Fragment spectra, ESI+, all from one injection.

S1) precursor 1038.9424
- High (50-100%): 1038.9460 [C67H124NO6+ precursor]
- Low (0-15%): 299.2735 [C22H35+] / 317.2841 [C22H37O+] / 339.2893 [C21H39O3+] / 627.5360 [C41H71O4+] / 629.5498 [C41H73O4+] / 655.5672 [C43H75O4+] / 687.6299 [C45H83O4+] / 713.6449 [C47H85O4+] / 715.6603 [C47H87O4+] / 739.6614 [C49H87O4+] / 741.6774 [C49H89O4+] / 1003.9048 [C67H119O5+] / 1021.9171 [C67H121O6+]
Annotation: Tentative composition C67H124NO6+. Eluted at 683 s.

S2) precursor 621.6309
- High (50-100%): 621.6294 [C40H81N2O2+ precursor]
- Mid (15-50%): 338.3412 [C22H44NO+]
- Low (0-15%): 282.2802 [C18H36NO+] / 299.3039 [C18H39N2O+] / 309.3248 [C20H41N2+] / 310.3108 [C20H40NO+] / 327.3362 [C20H43N2O+] / 337.3568 [C22H45N2+] / 355.3678 [C22H47N2O+] / 365.3913 / 366.3714 [C24H48NO+] / 383.4011 [C24H51N2O+] / 603.6234 / 619.6323
Annotation: Ion C40H81N2O2+, likely [M+H]+ of C40H80N2O2; structure open. Confidence 0.99. Eluted at 523 s.
Possible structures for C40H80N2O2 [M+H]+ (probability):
  CCCCCCCCCCCCCCCCCCCC(=O)NCCNC(=O)CCCCCCCCCCCCCCCCC (in silico) 0.21
  none of these 0.79

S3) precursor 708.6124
- High (50-100%): 409.3307 [C25H45O4+] / 708.6127 [C43H82NO6+ precursor]
- Mid (15-50%): 603.5377 [C42H69NO+•]
- Low (0-15%): 59.0630 / 88.1115 / 135.1171 / 265.2537 [C18H33O+] / 339.2933 / 383.3146 [C23H43O4+] / 385.3432 / 435.3489 [C27H47O4+] / 673.5861 / 690.7132 / 699.5880
Annotation: Ion formula C43H82NO6+; adduct and structure open. Class: Glycerolipids. Confidence 1.00. Eluted at 537 s.

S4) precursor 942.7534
- High (50-100%): 942.7546 [C61H100NO6+ precursor]
- Low (0-15%): 309.2410 [C19H33O3+] / 597.4880 [C39H65O4+] / 603.5336 [C39H71O4+] / 617.5134 [C39H69O5+] / 619.4729 [C41H63O4+] / 627.5373 / 629.5466 [C41H73O4+] / 643.5287 [C41H71O5+] / 673.5162 [C45H69O4+] / 897.6893 / 897.7480 / 925.7335 / 925.7925
Annotation: Level 3: TG 58:11 | C61H96O6 | [M+NH4]+. Only the total of carbons and double bonds is known. Eluted at 594 s.

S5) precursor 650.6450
- High (50-100%): 650.6449 [C42H84NO3+ precursor]
- Mid (15-50%): 632.6335 [C42H82NO2+]
- Low (0-15%): 266.2828 [C18H36N+] / 284.2940 [C18H38NO+] / 302.3044 [C18H40NO2+] / 614.6210 [C42H80NO+]
Annotation: Ion C42H84NO3+, likely [M+H]+ of C42H83NO3; structure open. Class: Sphingolipids. Confidence 0.99. Eluted at 522 s.

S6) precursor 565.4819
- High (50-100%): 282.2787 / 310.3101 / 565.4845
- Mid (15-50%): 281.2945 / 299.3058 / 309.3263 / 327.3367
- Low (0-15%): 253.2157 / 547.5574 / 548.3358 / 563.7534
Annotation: Unassigned. Eluted at 571 s.

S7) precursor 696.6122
- High (50-100%): 696.6221
- Mid (15-50%): 397.3310 [C24H45O4+] / 423.3462 [C26H47O4+] / 577.5179 [C37H69O4+] / 678.6797
- Low (0-15%): 282.2849 / 311.2919 / 328.3222 [C20H42NO2+] / 395.3165 [C24H43O4+] / 425.3602 [C26H49O4+] / 581.5401 / 605.5514 [C39H73O4+] / 660.6676 / 661.6132
Annotation: Level 4: C42H82NO6+. Eluted at 544 s.

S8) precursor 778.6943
- High (50-100%): 778.6926 [C48H92NO6+ precursor]
- Mid (15-50%): 507.4409 [C32H59O4+]
- Low (0-15%): 479.4066 [C30H55O4+] / 481.4225 [C30H57O4+] / 509.4532 [C32H61O4+] / 519.4419 [C33H59O4+] / 521.4579 [C33H61O4+] / 522.5228 [C34H68NO2+] / 533.4548 [C34H61O4+] / 535.4720 [C34H63O4+] / 547.4698 [C35H63O4+] / 549.4860 [C35H65O4+] / 561.4871 [C36H65O4+] / 743.6223
Annotation: Ion formula C48H92NO6+; adduct and structure open. Class: Glycerolipids. Confidence 1.00. Eluted at 585 s.

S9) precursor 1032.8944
- High (50-100%): 1032.8956 [C67H118NO6+ precursor]
- Low (0-15%): 603.5351 [C39H71O4+] / 627.5312 [C41H71O4+] / 649.5190 [C43H69O4+] / 655.5648 [C43H75O4+] / 681.5786 [C45H77O4+] / 683.5967 [C45H79O4+] / 687.6289 [C45H83O4+] / 705.5712 / 709.6149 [C47H81O4+] / 733.6141 [C49H81O4+] / 972.8190 / 987.8353 [C65H111O6+] / 1015.8705 [C67H115O6+]
Annotation: Tentative composition C67H118NO6+. Eluted at 657 s.

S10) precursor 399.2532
- High (50-100%): 197.0795 [C10H13O4+] / 399.2529 [C25H35O4+ precursor]
- Mid (15-50%): 381.2422 [C25H33O3+]
- Low (0-15%): 147.1153 / 149.1300 / 151.0752 [C9H11O2+] / 169.0847 [C9H13O3+] / 181.0818 / 189.1626 [C14H21+] / 231.0998 [C14H15O3+] / 237.1109 [C13H17O4+] / 321.2246 / 353.2462 [C24H33O2+] / 367.2283 [C24H31O3+]
Annotation: Ion formula C25H35O4+; adduct and structure open. Confidence 0.98. Eluted at 599 s.

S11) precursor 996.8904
- High (50-100%): 996.8970 [C64H118NO6+ precursor]
- Mid (15-50%): 963.8346
- Low (0-15%): 591.5390 [C41H69NO+•] / 603.5354 [C39H71O4+] / 619.5692 [C43H73NO+•] / 641.5512 [C42H73O4+] / 645.5829 [C42H77O4+] / 659.5990 [C43H79O4+] / 669.5826 [C44H77O4+] / 681.5799 [C45H77O4+] / 697.6124 [C46H81O4+] / 709.6169 / 938.8253 [C61H110O6+•] / 979.8685 [C64H115O6+]
Annotation: triacylglycerol; TG 61:5; C64H114O6; [M+NH4]+. Eluted at 662 s.

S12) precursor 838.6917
- High (50-100%): 838.6913 [C53H92NO6+ precursor]
- Mid (15-50%): 565.4810 [C35H65O5+]
- Low (0-15%): 493.4246 [C31H57O4+] / 551.5006 [C35H67O4+] / 567.4338 / 569.4586 [C37H61O4+] / 571.4703 [C37H63O4+] / 595.4736 [C39H63O4+] / 761.5050 / 773.5451 / 779.6092 / 791.5537 / 821.5989 / 821.6667 [C53H89O6+]
Annotation: Ion formula C53H92NO6+; adduct and structure open. Confidence 0.97. Eluted at 570 s.

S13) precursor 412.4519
- High (50-100%): 412.4514 [C27H58NO+ precursor]
- Mid (15-50%): 300.3258 [C19H42NO+]
- Low (0-15%): 58.0664 / 282.3152 [C19H40N+] / 283.3229 / 284.3306 [C19H42N+] / 368.4232 [C25H54N+]
Annotation: Ion C27H58NO+, likely [M]+ of C27H58NO; structure open. Class: Organonitrogen compounds. Confidence 0.92. Eluted at 546 s.

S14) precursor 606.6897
- High (50-100%): 606.6915 [C42H88N+ precursor]
- Low (0-15%): 284.3302 [C19H42N+] / 340.3990 / 592.6759 [C41H86N+] / 604.6628 / 604.7445
Annotation: Ion formula C42H88N+; adduct and structure open. Class: Organonitrogen compounds. Confidence 0.96. Eluted at 676 s.

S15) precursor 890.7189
- High (50-100%): 890.7219 [C57H96NO6+ precursor]
- Mid (15-50%): 577.5176 [C37H69O4+] / 591.4998
- Low (0-15%): 545.4587 / 575.5037 [C37H67O4+] / 603.5376 [C42H69NO+•] / 605.5474 [C39H73O4+] / 617.5164 / 619.4696 [C41H63O4+] / 621.4932 [C37H67NO6+•] / 623.4979 / 845.6522 / 873.6946 [C57H93O6+] / 873.7538
Annotation: Ion formula C57H96NO6+; adduct and structure open. Confidence 0.92. Eluted at 586 s.

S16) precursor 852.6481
- High (50-100%): 852.6511 [C49H91NO8P+ precursor]
- Mid (15-50%): 711.6290 [C47H83O4+]
- Low (0-15%): 184.0726 [C5H15NO4P+] / 425.3982 [C27H53O3+] / 668.6360 / 669.6389 [C42H85O5+] / 792.5378 / 792.6218 [C47H87NO6P+] / 793.6309 [C47H88NO6P+•]
Annotation: Ion formula C49H91NO8P+; adduct and structure open. Class: Glycerophospholipids. Confidence 0.98. Eluted at 517 s.

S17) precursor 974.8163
- High (50-100%): 974.8185 [C63H108NO6+ precursor]
- Low (0-15%): 339.2892 [C21H39O3+] / 341.3047 [C21H41O3+] / 623.5055 [C41H67O4+] / 625.5222 / 627.5346 [C41H71O4+] / 629.5519 / 649.5225 [C39H71NO6+•] / 651.5349 [C43H71O4+] / 653.5487 [C43H73O4+] / 673.5208 [C45H69O4+] / 675.5374 [C45H71O4+] / 929.7567 [C61H101O6+] / 957.7903 [C63H105O6+]
Annotation: Ion formula C63H108NO6+; adduct and structure open. Class: Glycerolipids. Confidence 0.99. Eluted at 627 s.

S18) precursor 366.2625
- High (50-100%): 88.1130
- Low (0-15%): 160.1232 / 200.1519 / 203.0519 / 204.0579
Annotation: Unknown. Eluted at 574 s.

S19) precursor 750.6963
- High (50-100%): 715.6611 [C47H87O4+]
- Mid (15-50%): 339.2890 [C21H39O3+] / 451.4130 [C29H55O3+] / 750.6976 [C47H92NO5+ precursor]
- Low (0-15%): 88.1130 / 265.2485 / 377.3754 / 451.3372 / 479.4095 / 715.7008 / 733.5814 / 733.6211 / 733.6720 [C47H89O5+] / 733.6969
Annotation: Ion C47H92NO5+, likely [M+NH4]+ of C47H88O5; structure open. Class: Glycerolipids. Confidence 0.97. Eluted at 580 s.

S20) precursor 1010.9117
- High (50-100%): 1010.9144 [C65H120NO6+ precursor]
- Mid (15-50%): 687.6292 [C45H83O4+]
- Low (0-15%): 289.2533 [C20H33O+] / 339.2890 [C21H39O3+] / 423.3834 [C27H51O3+] / 627.5355 [C41H71O4+] / 655.5677 [C43H75O4+] / 659.5969 [C43H79O4+] / 683.5966 [C45H79O4+] / 685.6133 [C45H81O4+] / 711.6288 [C47H83O4+] / 713.6461 [C47H85O4+] / 975.8770 [C65H115O5+] / 993.8857 [C65H117O6+]
Annotation: [M+NH4]+ of TG 62:5, C65H116O6 (rule-based lipid annotation). Eluted at 670 s.

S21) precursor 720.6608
- High (50-100%): 369.3499 [C27H45+]
- Mid (15-50%): 579.5355 [C40H69NO+•] / 720.6586 [C49H86NO2+ precursor]
- Low (0-15%): 147.1162 [C11H15+] / 149.1305 / 161.1345 / 184.0722 / 243.2083 / 593.6753 / 605.5484 / 634.6857 / 662.5865 [C45H76NO2+] / 703.6346 [C49H83O2+] / 703.7320
Annotation: Ion formula C49H86NO2+; adduct and structure open. Class: Steroids and steroid derivatives. Confidence 1.00. Eluted at 667 s.

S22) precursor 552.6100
- High (50-100%): 356.3891 [C23H50NO+] / 552.6102 [C37H78NO+ precursor]
- Low (0-15%): 264.2697 / 296.3313 / 338.3776 [C23H48N+]
Annotation: Ion formula C37H78NO+; adduct and structure open. Confidence 1.00. Eluted at 663 s.

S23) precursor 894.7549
- High (50-100%): 894.7559 [C57H100NO6+ precursor]
- Low (0-15%): 547.4725 [C35H63O4+] / 549.4873 [C35H65O4+] / 571.4724 [C37H63O4+] / 573.4886 [C37H65O4+] / 597.4861 [C39H65O4+] / 599.5019 [C39H67O4+] / 601.5212 / 603.5347 [C39H71O4+] / 621.4873 [C41H65O4+] / 623.5032 [C41H67O4+] / 625.5187 [C41H69O4+] / 627.5341 [C41H71O4+] / 877.7284 [C57H97O6+]
Annotation: Ion formula C57H100NO6+; adduct and structure open. Confidence 1.00. Eluted at 606 s.

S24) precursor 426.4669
- High (50-100%): 426.4679 [C28H60NO+ precursor]
- Mid (15-50%): 338.3782 [C23H48N+]
- Low (0-15%): 58.0675 / 324.3619 / 339.3860 / 340.3938 [C23H50N+] / 356.3890 [C23H50NO+]
Annotation: Ion formula C28H60NO+; adduct and structure open. Class: Organonitrogen compounds. Confidence 0.98. Eluted at 566 s.

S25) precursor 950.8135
- High (50-100%): 950.8195 [C61H108NO6+ precursor]
- Mid (15-50%): 651.5361 [C43H71O4+] / 933.7939 [C61H105O6+]
- Low (0-15%): 339.2896 [C21H39O3+] / 575.5045 [C37H67O4+] / 577.5201 [C37H69O4+] / 601.5199 [C39H69O4+] / 603.5355 [C39H71O4+] / 625.5195 [C41H69O4+] / 627.5352 [C41H71O4+] / 629.5517 / 653.5515 [C43H73O4+] / 677.5520 [C45H73O4+] / 679.5674 [C45H75O4+]
Annotation: Ion formula C61H108NO6+; adduct and structure open. Confidence 1.00. Eluted at 624 s.

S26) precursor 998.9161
- High (50-100%): 998.9113 [C64H120NO6+ precursor]
- Mid (15-50%): 991.8696
- Low (0-15%): 587.5024 [C38H67O4+] / 601.5170 [C39H69O4+] / 615.5366 [C40H71O4+] / 625.5169 / 661.6144 [C43H81O4+] / 675.6274 [C44H83O4+] / 687.6277 [C45H83O4+] / 699.6290 [C46H83O4+] / 701.6437 [C46H85O4+] / 709.6119 / 940.8389 [C61H112O6+•] / 981.8816 [C64H117O6+]
Annotation: [M+NH4]+ of TG 61:4, C64H116O6 (rule-based lipid annotation). Eluted at 675 s.

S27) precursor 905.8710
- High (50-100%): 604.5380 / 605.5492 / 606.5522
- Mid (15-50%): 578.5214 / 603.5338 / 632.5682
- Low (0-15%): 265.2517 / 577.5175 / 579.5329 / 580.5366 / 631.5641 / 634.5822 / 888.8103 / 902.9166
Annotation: No annotation. Eluted at 651 s.

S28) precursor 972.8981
- High (50-100%): 972.8958 [C62H118NO6+ precursor]
- Mid (15-50%): 673.6139 [C44H81O4+]
- Low (0-15%): 575.5023 [C37H67O4+] / 589.5203 [C38H69O4+] / 603.5364 [C39H71O4+] / 617.5499 [C40H73O4+] / 645.5831 [C42H77O4+] / 647.5994 [C42H79O4+] / 659.5998 [C43H79O4+] / 675.6256 [C44H83O4+] / 687.6281 [C45H83O4+] / 699.6290 [C46H83O4+] / 701.6479 / 955.8680 [C62H115O6+]
Annotation: triacylglycerol; TG 59:3; C62H114O6; [M+NH4]+. Eluted at 670 s.

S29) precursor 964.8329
- High (50-100%): 964.8336 [C62H110NO6+ precursor]
- Low (0-15%): 339.2896 [C21H39O3+] / 575.5052 / 601.5168 [C39H69O4+] / 603.5339 [C39H71O4+] / 617.5475 [C40H73O4+] / 627.5345 [C41H71O4+] / 629.5494 [C41H73O4+] / 641.5493 [C42H73O4+] / 653.5506 [C43H73O4+] / 655.5641 [C43H75O4+] / 665.5524 [C44H73O4+] / 882.7589 / 947.8090 [C62H107O6+]
Annotation: Level 3: TG 59:7 | C62H106O6 | [M+NH4]+. Only the total of carbons and double bonds is known. Eluted at 634 s.

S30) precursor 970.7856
- High (50-100%): 970.7886 [C63H104NO6+ precursor]
- Low (0-15%): 603.5372 / 605.5436 / 623.5029 [C41H67O4+] / 625.5175 [C41H69O4+] / 645.5376 / 647.5037 [C43H67O4+] / 649.5125 / 671.5650 [C46H73NO2+•] / 673.5221 [C45H69O4+] / 699.5322 [C47H71O4+] / 852.7240 [C58H94NO3+] / 891.7308 [C57H97NO6+•] / 953.7680
Annotation: Ion formula C63H104NO6+; adduct and structure open. Class: Glycerolipids. Confidence 0.98. Eluted at 609 s.

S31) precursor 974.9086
- High (50-100%): 974.9139 [C62H120NO6+ precursor]
- Mid (15-50%): 675.6292 [C44H83O4+]
- Low (0-15%): 563.5024 [C36H67O4+] / 575.5046 [C37H67O4+] / 577.5202 [C37H69O4+] / 589.5213 [C38H69O4+] / 591.5347 [C38H71O4+] / 603.5343 [C39H71O4+] / 673.6165 / 687.6289 [C45H83O4+] / 689.6432 [C45H85O4+] / 701.6473 [C46H85O4+] / 703.6635 / 715.6608 [C47H87O4+]
Annotation: Lipid: TG 59:2 (C62H116O6, [M+NH4]+). Eluted at 682 s.

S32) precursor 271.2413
- High (50-100%): 271.2414 [C20H31+ precursor]
- Mid (15-50%): 131.0850 [C10H11+]
- Low (0-15%): 91.0552 / 95.0860 [C7H11+] / 117.0711 / 119.0871 / 121.0994 / 145.1004 [C11H13+] / 159.1159 [C12H15+] / 169.9662 / 173.1319 [C13H17+] / 187.1480 [C14H19+] / 189.1617 / 243.2096 [C18H27+]
Annotation: Ion formula C20H31+; adduct and structure open. Confidence 1.00. Eluted at 620 s.

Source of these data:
Species: Homo sapiens
Sample metadata: genotype: GCKR wild type overexpression; medium: delipidated serum DMEM; dose: 200 uM; material: cells; strain: Huh7 Lok cell line; treatment: oleic acid; method: QTOF positive mode; time: 24 h
Dataset: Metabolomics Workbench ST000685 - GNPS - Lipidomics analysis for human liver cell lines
